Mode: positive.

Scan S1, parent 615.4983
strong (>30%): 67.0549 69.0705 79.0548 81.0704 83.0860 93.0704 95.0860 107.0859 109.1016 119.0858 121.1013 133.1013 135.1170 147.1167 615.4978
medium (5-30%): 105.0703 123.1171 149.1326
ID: Ion C39H67O5+, likely [M+H]+ of C39H66O5; structure open. Likely class: Glycerolipids. Eluted at 13.8 min.
Annotated peaks: 615.4978 = precursor; 149.1326 = C11H17+; 147.1167 = C11H15+; 135.1170 = C10H15+; 133.1013 = C10H13+; 123.1171 = C9H15+; 121.1013 = C9H13+; 119.0858 = C9H11+; 109.1016 = C8H13+; 107.0859 = C8H11+; 105.0703 = C8H9+; 95.0860 = C7H11+; 93.0704 = C7H9+; 83.0860 = C6H11+; 81.0704 = C6H9+; 79.0548 = C6H7+; 69.0705 = C5H9+; 67.0549 = C5H7+

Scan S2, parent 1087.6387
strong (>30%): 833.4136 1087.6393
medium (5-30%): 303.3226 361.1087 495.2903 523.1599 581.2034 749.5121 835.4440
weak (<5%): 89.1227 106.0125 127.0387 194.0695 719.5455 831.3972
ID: Unknown. Eluted at 13.8 min.

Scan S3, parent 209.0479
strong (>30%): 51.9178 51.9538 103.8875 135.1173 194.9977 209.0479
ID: No confident match or formula. Eluted at 13.8 min.

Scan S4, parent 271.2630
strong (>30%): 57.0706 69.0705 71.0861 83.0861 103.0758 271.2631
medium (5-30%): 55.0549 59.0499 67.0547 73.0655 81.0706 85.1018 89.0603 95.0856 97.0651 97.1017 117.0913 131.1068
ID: Ion C17H35O2+, likely [M+H]+ of C17H34O2; structure open. Likely class: Fatty Acyls. Eluted at 14.0 min.
Ranked candidates for C17H34O2 [M+H]+: Methyl hexadecanoate, CCCCCCCCCCCCCCCC(=O)OC: 0.38; other: 0.62
Annotated peaks: 271.2631 = precursor; 131.1068 = C7H15O2+; 117.0913 = C6H13O2+; 103.0758 = C5H11O2+; 97.1017 = C7H13+; 97.0651 = C6H9O+; 95.0856 = C7H11+; 85.1018 = C6H13+; 83.0861 = C6H11+; 81.0706 = C6H9+; 73.0655 = C4H9O+; 71.0861 = C5H11+; 69.0705 = C5H9+; 67.0547 = C5H7+; 59.0499 = C3H7O+; 57.0706 = C4H9+; 55.0549 = C4H7+

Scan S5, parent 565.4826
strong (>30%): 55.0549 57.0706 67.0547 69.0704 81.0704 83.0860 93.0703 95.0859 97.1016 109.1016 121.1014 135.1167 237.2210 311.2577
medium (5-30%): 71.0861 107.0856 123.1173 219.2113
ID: Ion C35H65O5+, likely [M+H]+ of C35H64O5; structure open. Likely class: Glycerolipids. Eluted at 14.1 min.
Annotated peaks: 237.2210 = C16H29O+; 219.2113 = C16H27+; 135.1167 = C10H15+; 123.1173 = C9H15+; 121.1014 = C9H13+; 109.1016 = C8H13+; 107.0856 = C8H11+; 97.1016 = C7H13+; 95.0859 = C7H11+; 93.0703 = C7H9+; 83.0860 = C6H11+; 81.0704 = C6H9+; 71.0861 = C5H11+; 69.0704 = C5H9+; 67.0547 = C5H7+; 57.0706 = C4H9+; 55.0549 = C4H7+

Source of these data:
Sample origin: Trichormus variabilis ATCC 29413
Instrument: Q Exactive HF
Run details: method: C18 reverse phase, positive ESI, Q Exactive HF
Study: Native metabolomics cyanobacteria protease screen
